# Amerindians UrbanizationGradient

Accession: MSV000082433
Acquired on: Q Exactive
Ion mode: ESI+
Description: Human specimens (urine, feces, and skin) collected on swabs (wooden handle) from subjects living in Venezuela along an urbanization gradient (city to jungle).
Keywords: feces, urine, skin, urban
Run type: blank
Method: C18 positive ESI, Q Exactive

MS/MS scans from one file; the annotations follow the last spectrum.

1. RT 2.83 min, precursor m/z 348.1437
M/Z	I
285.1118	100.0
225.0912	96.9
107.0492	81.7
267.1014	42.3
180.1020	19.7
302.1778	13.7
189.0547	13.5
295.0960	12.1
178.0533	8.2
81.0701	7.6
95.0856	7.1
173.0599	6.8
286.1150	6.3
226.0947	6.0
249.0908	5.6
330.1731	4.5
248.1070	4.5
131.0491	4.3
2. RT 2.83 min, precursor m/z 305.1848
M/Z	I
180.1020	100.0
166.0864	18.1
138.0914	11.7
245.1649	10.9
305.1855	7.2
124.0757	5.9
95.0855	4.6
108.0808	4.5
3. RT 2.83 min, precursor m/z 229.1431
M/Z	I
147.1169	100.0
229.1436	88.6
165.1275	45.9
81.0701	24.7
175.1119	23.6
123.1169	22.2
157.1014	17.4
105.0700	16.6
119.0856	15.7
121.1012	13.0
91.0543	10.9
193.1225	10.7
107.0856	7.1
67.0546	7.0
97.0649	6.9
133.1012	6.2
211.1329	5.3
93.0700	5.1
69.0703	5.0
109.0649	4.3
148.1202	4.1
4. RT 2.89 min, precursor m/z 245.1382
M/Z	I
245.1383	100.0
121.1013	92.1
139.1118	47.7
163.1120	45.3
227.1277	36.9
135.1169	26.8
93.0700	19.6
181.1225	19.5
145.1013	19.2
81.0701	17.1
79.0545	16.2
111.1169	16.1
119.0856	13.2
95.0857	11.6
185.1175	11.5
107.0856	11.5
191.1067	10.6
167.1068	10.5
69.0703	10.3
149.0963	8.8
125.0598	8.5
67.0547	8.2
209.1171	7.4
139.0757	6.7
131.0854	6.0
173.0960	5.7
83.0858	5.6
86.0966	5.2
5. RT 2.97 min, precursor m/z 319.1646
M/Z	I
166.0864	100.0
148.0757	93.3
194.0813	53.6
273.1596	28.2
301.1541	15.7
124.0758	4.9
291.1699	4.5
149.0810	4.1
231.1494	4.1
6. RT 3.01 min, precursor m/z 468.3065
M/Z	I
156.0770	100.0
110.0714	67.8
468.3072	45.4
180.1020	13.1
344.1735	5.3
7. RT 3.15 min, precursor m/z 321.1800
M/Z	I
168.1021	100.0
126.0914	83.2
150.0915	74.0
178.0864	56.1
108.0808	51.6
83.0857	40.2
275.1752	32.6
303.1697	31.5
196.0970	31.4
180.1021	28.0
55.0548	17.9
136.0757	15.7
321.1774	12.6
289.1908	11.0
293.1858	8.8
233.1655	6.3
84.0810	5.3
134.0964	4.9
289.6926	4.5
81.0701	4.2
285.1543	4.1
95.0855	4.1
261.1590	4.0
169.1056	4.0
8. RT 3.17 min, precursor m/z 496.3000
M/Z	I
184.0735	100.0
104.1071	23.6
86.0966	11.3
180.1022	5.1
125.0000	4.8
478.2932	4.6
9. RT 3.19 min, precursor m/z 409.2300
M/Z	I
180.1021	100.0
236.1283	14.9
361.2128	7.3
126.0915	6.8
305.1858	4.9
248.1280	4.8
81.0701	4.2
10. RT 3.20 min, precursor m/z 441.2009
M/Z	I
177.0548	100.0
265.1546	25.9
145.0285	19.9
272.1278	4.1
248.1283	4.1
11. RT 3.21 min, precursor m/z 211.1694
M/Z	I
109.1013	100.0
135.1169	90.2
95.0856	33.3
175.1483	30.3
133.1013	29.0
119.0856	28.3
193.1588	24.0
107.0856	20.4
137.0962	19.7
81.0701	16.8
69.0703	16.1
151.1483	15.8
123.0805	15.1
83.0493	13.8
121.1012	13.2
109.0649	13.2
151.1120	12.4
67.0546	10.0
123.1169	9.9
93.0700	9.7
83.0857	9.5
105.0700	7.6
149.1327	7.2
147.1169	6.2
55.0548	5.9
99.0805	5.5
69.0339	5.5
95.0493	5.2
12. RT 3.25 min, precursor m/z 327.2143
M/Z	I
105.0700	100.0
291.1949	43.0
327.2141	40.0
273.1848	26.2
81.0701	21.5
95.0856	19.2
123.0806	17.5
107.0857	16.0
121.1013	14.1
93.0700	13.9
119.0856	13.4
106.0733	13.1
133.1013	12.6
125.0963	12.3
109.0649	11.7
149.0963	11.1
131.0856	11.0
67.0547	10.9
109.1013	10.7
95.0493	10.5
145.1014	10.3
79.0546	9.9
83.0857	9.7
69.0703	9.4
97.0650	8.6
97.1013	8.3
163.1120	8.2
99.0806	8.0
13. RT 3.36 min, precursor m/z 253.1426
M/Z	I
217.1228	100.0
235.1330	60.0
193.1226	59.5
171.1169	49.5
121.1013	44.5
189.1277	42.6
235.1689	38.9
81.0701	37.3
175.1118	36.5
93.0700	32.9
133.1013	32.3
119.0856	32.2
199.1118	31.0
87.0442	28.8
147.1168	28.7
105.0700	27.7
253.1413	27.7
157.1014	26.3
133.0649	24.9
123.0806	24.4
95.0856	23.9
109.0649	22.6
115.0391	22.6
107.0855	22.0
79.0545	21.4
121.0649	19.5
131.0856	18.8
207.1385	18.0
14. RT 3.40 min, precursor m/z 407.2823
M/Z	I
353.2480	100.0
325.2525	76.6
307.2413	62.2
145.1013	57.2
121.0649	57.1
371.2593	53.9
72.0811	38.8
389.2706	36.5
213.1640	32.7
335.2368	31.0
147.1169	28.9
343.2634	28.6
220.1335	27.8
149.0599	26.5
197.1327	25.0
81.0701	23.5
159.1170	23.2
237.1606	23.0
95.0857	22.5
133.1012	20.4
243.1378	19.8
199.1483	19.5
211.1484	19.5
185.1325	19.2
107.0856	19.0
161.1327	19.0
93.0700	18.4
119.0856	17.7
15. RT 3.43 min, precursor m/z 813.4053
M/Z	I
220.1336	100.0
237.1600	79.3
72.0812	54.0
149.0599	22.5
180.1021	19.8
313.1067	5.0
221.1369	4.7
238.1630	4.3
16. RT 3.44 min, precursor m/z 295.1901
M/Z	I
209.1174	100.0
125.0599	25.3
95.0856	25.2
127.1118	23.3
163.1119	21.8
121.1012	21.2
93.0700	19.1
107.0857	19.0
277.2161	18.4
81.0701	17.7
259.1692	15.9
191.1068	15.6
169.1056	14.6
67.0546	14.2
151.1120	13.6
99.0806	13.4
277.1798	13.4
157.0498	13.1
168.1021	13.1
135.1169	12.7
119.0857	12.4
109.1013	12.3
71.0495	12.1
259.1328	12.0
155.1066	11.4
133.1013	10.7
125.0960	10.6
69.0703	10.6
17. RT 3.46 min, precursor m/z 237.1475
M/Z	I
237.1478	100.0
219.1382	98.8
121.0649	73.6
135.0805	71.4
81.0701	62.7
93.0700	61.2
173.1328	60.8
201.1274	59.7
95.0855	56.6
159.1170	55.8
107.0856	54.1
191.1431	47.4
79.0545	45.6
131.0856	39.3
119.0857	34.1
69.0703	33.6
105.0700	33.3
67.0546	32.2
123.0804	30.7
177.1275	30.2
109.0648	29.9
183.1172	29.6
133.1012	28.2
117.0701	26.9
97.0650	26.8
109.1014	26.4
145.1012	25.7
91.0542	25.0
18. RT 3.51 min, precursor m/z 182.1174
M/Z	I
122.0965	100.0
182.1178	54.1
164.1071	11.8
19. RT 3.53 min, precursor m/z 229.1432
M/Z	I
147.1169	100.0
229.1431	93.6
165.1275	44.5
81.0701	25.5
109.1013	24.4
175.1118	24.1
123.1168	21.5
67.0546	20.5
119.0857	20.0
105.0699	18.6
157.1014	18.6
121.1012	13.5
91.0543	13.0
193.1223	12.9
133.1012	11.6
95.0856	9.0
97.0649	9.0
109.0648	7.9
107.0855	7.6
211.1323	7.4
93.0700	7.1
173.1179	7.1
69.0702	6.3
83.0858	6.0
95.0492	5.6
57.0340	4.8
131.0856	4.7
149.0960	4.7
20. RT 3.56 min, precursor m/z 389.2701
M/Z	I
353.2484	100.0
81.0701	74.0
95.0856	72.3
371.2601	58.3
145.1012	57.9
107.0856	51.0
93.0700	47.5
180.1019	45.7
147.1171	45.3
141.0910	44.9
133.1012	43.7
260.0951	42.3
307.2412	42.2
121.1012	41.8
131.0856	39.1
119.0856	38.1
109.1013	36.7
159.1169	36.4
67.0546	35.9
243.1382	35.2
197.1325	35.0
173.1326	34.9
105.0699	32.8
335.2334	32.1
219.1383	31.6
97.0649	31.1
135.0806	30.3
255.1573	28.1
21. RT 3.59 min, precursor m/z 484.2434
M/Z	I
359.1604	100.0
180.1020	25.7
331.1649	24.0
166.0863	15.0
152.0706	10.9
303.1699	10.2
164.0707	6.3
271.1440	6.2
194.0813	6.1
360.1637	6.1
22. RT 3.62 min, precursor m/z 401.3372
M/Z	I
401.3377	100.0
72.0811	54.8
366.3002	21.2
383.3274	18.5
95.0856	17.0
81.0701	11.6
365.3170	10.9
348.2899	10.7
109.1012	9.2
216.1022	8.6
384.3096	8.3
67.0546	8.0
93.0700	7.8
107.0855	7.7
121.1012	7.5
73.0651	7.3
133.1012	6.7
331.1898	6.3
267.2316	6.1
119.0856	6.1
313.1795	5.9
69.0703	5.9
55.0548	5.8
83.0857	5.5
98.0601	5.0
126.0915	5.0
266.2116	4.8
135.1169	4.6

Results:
1 (348.1437): C18H22NO6+; most likely C18H18O6 as [M+NH4]+. No structure assigned.
Peaks:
  81.0701 C6H9+
  95.0856 C7H11+
  107.0492 C7H7O+
  131.0491 C9H7O+
  173.0599 C11H9O2+
  180.1020 C10H14NO2+
  189.0547 C11H9O3+
  225.0912 C15H13O2+
  248.1070 C17H14NO+
  249.0908 C17H13O2+ (CH9NO4 lost)
  267.1014 C17H15O3+ (CH7NO3 lost)
  285.1118 C17H17O4+ (CH5NO2 lost)
  295.0960 C18H15O4+ (2 H2O + NH3 lost)
2 (305.1848): Composition C17H25N2O3+; not identified further. Estimated probability 0.98.
Peaks:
  95.0855 C7H11+
  108.0808 C7H10N+
  124.0757 C7H10NO+
  138.0914 C8H12NO+
  166.0864 C9H12NO2+
  180.1020 C10H14NO2+
  245.1649 C15H21N2O+ (C2H4O2 lost)
  305.1855 C17H25N2O3+ precursor
3 (229.1431): Lipid FA 12:2;O2 (C12H20O4, [M+H]+), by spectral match. Compound class: fatty acid.
Peaks:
  67.0546 C5H7+
  69.0703 C5H9+
  81.0701 C6H9+
  91.0543 C7H7+
  93.0700 C7H9+
  97.0649 C6H9O+
  105.0700 C8H9+
  107.0856 C8H11+
  109.0649 C7H9O+
  119.0856 C9H11+
  123.1169 C9H15+
  147.1169 C11H15+ (CH6O4 lost)
  157.1014 C12H13+ (H8O4 lost)
  165.1275 C11H17O+ (CH2O2 + H2O lost)
  175.1119 C12H15O+ (3 H2O lost)
  193.1225 C12H17O2+ (2 H2O lost)
  229.1436 C12H21O4+ precursor
4 (245.1382): C12H21O5+; most likely C12H20O5 as [M+H]+. No structure assigned. Estimated probability 0.94.
Candidates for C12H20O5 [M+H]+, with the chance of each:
  Pandangolide 1a, CC1CCCCCC(O)C(=O)C(O)CC(=O)O1: 0.09
  6-[5-(carboxymethyl)oxolan-2-yl]hexanoic acid, O=C(O)CCCCCC1CCC(CC(=O)O)O1: 0.05
  O=C(O)CCCCCCCC1OC(=O)CC1O: 0.03
  other: 0.83
Peaks:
  67.0547 C5H7+
  69.0703 C5H9+
  79.0545 C6H7+
  81.0701 C6H9+
  83.0858 C6H11+
  93.0700 C7H9+
  95.0857 C7H11+
  107.0856 C8H11+
  111.1169 C8H15+
  119.0856 C9H11+
  125.0598 C7H9O2+
  131.0854 C10H11+
  135.1169 C10H15+
  139.0757 C8H11O2+
  139.1118 C9H15O+
  145.1013 C11H13+
  149.0963 C10H13O+ (C2H8O4 lost)
  163.1120 C11H15O+ (CH6O4 lost)
  167.1068 C10H15O2+ (C2H6O3 lost)
  173.0960 C12H13O+ (H8O4 lost)
  181.1225 C11H17O2+ (CH2O2 + H2O lost)
  185.1175 C10H17O3+ (C2H4O2 lost)
  191.1067 C12H15O2+ (3 H2O lost)
  209.1171 C12H17O3+ (2 H2O lost)
  227.1277 C12H19O4+ (H2O lost)
  245.1383 C12H21O5+ precursor
5 (319.1646): C17H23N2O4+; most likely C17H22N2O4 as [M+H]+. No structure assigned. Estimated probability 0.96.
Peaks:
  124.0758 C7H10NO+
  148.0757 C9H10NO+
  166.0864 C9H12NO2+
  194.0813 C10H12NO3+
  231.1494 C14H19N2O+ (C3H4O3 lost)
  273.1596 C16H21N2O2+ (CH2O2 lost)
  291.1699 C16H23N2O3+ (CO lost)
  301.1541 C17H21N2O3+ (H2O lost)
6 (468.3065): C24H42N3O6+; most likely C24H41N3O6 as [M+H]+. No structure assigned. Class: Carboxylic acids and derivatives.
Peaks:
  110.0714 C5H8N3+
  156.0770 C6H10N3O2+
  180.1020 C10H14NO2+
  468.3072 C24H42N3O6+ precursor
7 (321.1800): C17H25N2O4+; most likely C17H24N2O4 as [M+H]+. No structure assigned. Estimated probability 0.90.
Peaks:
  55.0548 C4H7+
  81.0701 C6H9+
  83.0857 C6H11+
  84.0810 C5H10N+
  95.0855 C7H11+
  108.0808 C7H10N+
  126.0914 C7H12NO+
  134.0964 C9H12N+
  136.0757 C8H10NO+
  150.0915 C9H12NO+
  168.1021 C9H14NO2+
  178.0864 C10H12NO2+
  180.1021 C10H14NO2+
  196.0970 C10H14NO3+
  233.1655 C14H21N2O+ (C3H4O3 lost)
  261.1590 C15H21N2O2+ (C2H4O2 lost)
  275.1752 C16H23N2O2+ (CH2O2 lost)
  293.1858 C16H25N2O3+ (CO lost)
  303.1697 C17H23N2O3+ (H2O lost)
  321.1774 C17H25N2O4+ precursor
8 (496.3000): Lipid PC 15:0 (C23H46NO8P, [M+H]+); chains and positions are not fixed.
Peaks:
  86.0966 C5H12N+
  104.1071 C5H14NO+
  125.0000 C2H6O4P+
  180.1022 C10H14NO2+
  184.0735 C5H15NO4P+
  478.2932 C23H45NO7P+ (H2O lost)
9 (409.2300): Unassigned.
10 (441.2009): Formula C24H28N2O6, ion [M+H]+. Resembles Diferuloyl putrescine (O(C)c1cc(C=CC(=O)NCCCCNC(=O)C=Cc2ccc(O)c(OC)c2)ccc1O) but not peak for peak; possibly an isomer. Class: Benzenoids > Phenols.
Peaks:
  145.0285 C9H5O2+
  177.0548 C10H9O3+
  248.1283 C14H18NO3+
  265.1546 C14H21N2O3+
11 (211.1694): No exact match. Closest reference: 12-Hydroxy lauric acid, O=C(O)CCCCCCCCCCCO ([M+H-H2O]+ 199.1693), shifted by +12.0000 (+C). Ion formula C13H23O2+. The scaffold is a hypothesis.
Peaks:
  55.0548 C4H7+
  67.0546 C5H7+
  69.0339 C4H5O+
  69.0703 C5H9+
  81.0701 C6H9+
  83.0493 C5H7O+
  83.0857 C6H11+
  93.0700 C7H9+
  95.0493 C6H7O+
  95.0856 C7H11+
  99.0805 C6H11O+
  105.0700 C8H9+
  107.0856 C8H11+
  109.0649 C7H9O+
  109.1013 C8H13+
  123.0805 C8H11O+ (C5H12O lost)
  123.1169 C9H15+ (C4H8O2 lost)
  135.1169 C10H15+ (C3H8O2 lost)
  137.0962 C9H13O+ (C4H10O lost)
  147.1169 C11H15+ (C2H8O2 lost)
  149.1327 C11H17+ (C2H6O2 lost)
  151.1120 C10H15O+ (C3H8O lost)
  151.1483 C11H19+ (C2H4O2 lost)
  175.1483 C13H19+ (2 H2O lost)
  193.1588 C13H21O+ (H2O lost)
12 (327.2143): Composition C18H31O5+; not identified further.
Peaks:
  67.0547 C5H7+
  69.0703 C5H9+
  79.0546 C6H7+
  81.0701 C6H9+
  83.0857 C6H11+
  93.0700 C7H9+
  95.0493 C6H7O+
  95.0856 C7H11+
  97.0650 C6H9O+
  97.1013 C7H13+
  99.0806 C6H11O+
  105.0700 C8H9+
  107.0857 C8H11+
  109.0649 C7H9O+
  109.1013 C8H13+
  119.0856 C9H11+
  123.0806 C8H11O+
  125.0963 C8H13O+
  131.0856 C10H11+
  145.1014 C11H13+
  149.0963 C10H13O+
  163.1120 C11H15O+
  273.1848 C18H25O2+ (3 H2O lost)
  291.1949 C18H27O3+ (2 H2O lost)
  327.2141 C18H31O5+ precursor
13 (253.1426): Composition C14H21O4+; not identified further. Estimated probability 1.00.
Peaks:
  79.0545 C6H7+
  81.0701 C6H9+
  87.0442 C4H7O2+
  93.0700 C7H9+
  95.0856 C7H11+
  105.0700 C8H9+
  107.0855 C8H11+
  109.0649 C7H9O+
  115.0391 C5H7O3+
  119.0856 C9H11+
  121.0649 C8H9O+
  123.0806 C8H11O+
  131.0856 C10H11+
  133.0649 C9H9O+
  147.1168 C11H15+
  157.1014 C12H13+ (C2H8O4 lost)
  171.1169 C13H15+ (CH6O4 lost)
  175.1118 C12H15O+ (C2H6O3 lost)
  189.1277 C13H17O+ (CH2O2 + H2O lost)
  193.1226 C12H17O2+ (C2H4O2 lost)
  199.1118 C14H15O+ (3 H2O lost)
  207.1385 C13H19O2+ (CH2O2 lost)
  217.1228 C14H17O2+ (2 H2O lost)
  235.1330 C14H19O3+ (H2O lost)
  253.1413 C14H21O4+ precursor
14 (407.2823): C24H39O5+; most likely C24H38O5 as [M+H]+. No structure assigned. Class: Steroids and steroid derivatives.
Candidates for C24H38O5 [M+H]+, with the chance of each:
  3-alpha-7-beta-12-keto, CC(CCC(=O)O)C1CCC2C3C(O)CC4CC(O)CCC4(C)C3CC(=O)C12C: 0.14
  CC(CCC(=O)O)C1CCC2C3CCC4CC(O)CCC4(C)C3C(O)C(=O)C12C: 0.11
  3alpha,9alpha-Dihydroxy-11-oxo-5beta-cholan-24-oic Acid, CC(CCC(=O)O)C1CCC2C3CCC4CC(O)CCC4(C)C3(O)C(=O)CC12C: 0.05
  CC(CCC(=O)O)C1CC(=O)C2C3CCC4CC(O)CCC4(C)C3CC(O)C12C: 0.03
  other: 0.67
Peaks:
  81.0701 C6H9+
  93.0700 C7H9+
  95.0857 C7H11+
  107.0856 C8H11+
  119.0856 C9H11+
  121.0649 C8H9O+
  145.1013 C11H13+
  147.1169 C11H15+
  149.0599 C9H9O2+
  159.1170 C12H15+
  161.1327 C12H17+
  185.1325 C14H17+
  197.1327 C15H17+
  199.1483 C15H19+
  211.1484 C16H19+
  213.1640 C16H21+
  307.2413 C23H31+
  325.2525 C23H33O+ (CH6O4 lost)
  335.2368 C24H31O+ (H8O4 lost)
  343.2634 C23H35O2+ (CH2O2 + H2O lost)
  353.2480 C24H33O2+ (3 H2O lost)
  371.2593 C24H35O3+ (2 H2O lost)
  389.2706 C24H37O4+ (H2O lost)
15 (813.4053): Not annotated.
16 (295.1901): Composition C17H27O4+; not identified further. Estimated probability 0.98.
Peaks:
  67.0546 C5H7+
  69.0703 C5H9+
  71.0495 C4H7O+
  81.0701 C6H9+
  93.0700 C7H9+
  95.0856 C7H11+
  99.0806 C6H11O+
  107.0857 C8H11+
  109.1013 C8H13+
  119.0857 C9H11+
  125.0599 C7H9O2+
  125.0960 C8H13O+
  127.1118 C8H15O+
  135.1169 C10H15+
  151.1120 C10H15O+
  155.1066 C9H15O2+
  157.0498 C7H9O4+
  163.1119 C11H15O+
  191.1068 C12H15O2+
  209.1174 C12H17O3+ (C5H10O lost)
  259.1692 C17H23O2+ (2 H2O lost)
  277.1798 C17H25O3+ (H2O lost)
17 (237.1475): Composition C14H21O3+; not identified further. Estimated probability 1.00.
Peaks:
  67.0546 C5H7+
  69.0703 C5H9+
  79.0545 C6H7+
  81.0701 C6H9+
  91.0542 C7H7+
  93.0700 C7H9+
  95.0855 C7H11+
  97.0650 C6H9O+
  105.0700 C8H9+
  107.0856 C8H11+
  109.0648 C7H9O+
  109.1014 C8H13+
  117.0701 C9H9+
  119.0857 C9H11+
  121.0649 C8H9O+
  123.0804 C8H11O+
  131.0856 C10H11+
  135.0805 C9H11O+
  145.1012 C11H13+ (C3H8O3 lost)
  159.1170 C12H15+ (C2H6O3 lost)
  173.1328 C13H17+ (CH2O2 + H2O lost)
  177.1275 C12H17O+ (C2H4O2 lost)
  183.1172 C14H15+ (3 H2O lost)
  191.1431 C13H19O+ (CH2O2 lost)
  201.1274 C14H17O+ (2 H2O lost)
  219.1382 C14H19O2+ (H2O lost)
  237.1478 C14H21O3+ precursor
18 (182.1174): Composition C10H16NO2+; not identified further.
Peaks:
  122.0965 C8H12N+ (C2H4O2 lost)
  164.1071 C10H14NO+ (H2O lost)
  182.1178 C10H16NO2+ precursor
19 (229.1432): Level 3: C12H20O4 | [M+H]+ | FA 12:2;O2 or isomer. (fatty acid).
Peaks:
  57.0340 C3H5O+
  67.0546 C5H7+
  69.0702 C5H9+
  81.0701 C6H9+
  83.0858 C6H11+
  91.0543 C7H7+
  93.0700 C7H9+
  95.0492 C6H7O+
  95.0856 C7H11+
  97.0649 C6H9O+
  105.0699 C8H9+
  107.0855 C8H11+
  109.0648 C7H9O+
  109.1013 C8H13+
  119.0857 C9H11+
  123.1168 C9H15+
  147.1169 C11H15+ (CH6O4 lost)
  157.1014 C12H13+ (H8O4 lost)
  165.1275 C11H17O+ (CH2O2 + H2O lost)
  175.1118 C12H15O+ (3 H2O lost)
  193.1223 C12H17O2+ (2 H2O lost)
  229.1431 C12H21O4+ precursor
20 (389.2701): Composition C24H37O4+; not identified further. Class: Steroids and steroid derivatives.
Peaks:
  67.0546 C5H7+
  81.0701 C6H9+
  93.0700 C7H9+
  95.0856 C7H11+
  97.0649 C6H9O+
  105.0699 C8H9+
  107.0856 C8H11+
  109.1013 C8H13+
  119.0856 C9H11+
  131.0856 C10H11+
  135.0806 C9H11O+
  141.0910 C8H13O2+
  145.1012 C11H13+
  147.1171 C11H15+
  159.1169 C12H15+
  173.1326 C13H17+
  197.1325 C15H17+
  219.1383 C14H19O2+
  243.1382 C16H19O2+
  307.2412 C23H31+ (CH6O4 lost)
  353.2484 C24H33O2+ (2 H2O lost)
  371.2601 C24H35O3+ (H2O lost)
21 (484.2434): C26H34N3O6+; most likely C26H33N3O6 as [M+H]+. No structure assigned. Class: Tetrapyrroles and derivatives. Estimated probability 0.93.
Peaks:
  152.0706 C8H10NO2+
  164.0707 C9H10NO2+
  166.0863 C9H12NO2+
  180.1020 C10H14NO2+
  194.0813 C10H12NO3+
  271.1440 C16H19N2O2+
  303.1699 C17H23N2O3+
  331.1649 C18H23N2O4+
  359.1604 C19H23N2O5+
22 (401.3372): C22H45N2O4+; most likely C22H44N2O4 as [M+H]+. No structure assigned. Estimated probability 0.93.
Peaks:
  55.0548 C4H7+
  67.0546 C5H7+
  69.0703 C5H9+
  72.0811 C4H10N+
  73.0651 C4H9O+
  81.0701 C6H9+
  83.0857 C6H11+
  93.0700 C7H9+
  95.0856 C7H11+
  98.0601 C5H8NO+
  107.0855 C8H11+
  109.1012 C8H13+
  119.0856 C9H11+
  126.0915 C7H12NO+
  135.1169 C10H15+
  267.2316 C17H31O2+
  348.2899 C22H38NO2+ (2 H2O + NH3 lost)
  365.3170 C22H41N2O2+ (2 H2O lost)
  366.3002 C22H40NO3+ (H2O + NH3 lost)
  383.3274 C22H43N2O3+ (H2O lost)
  384.3096 C22H42NO4+ (NH3 lost)
  401.3377 C22H45N2O4+ precursor
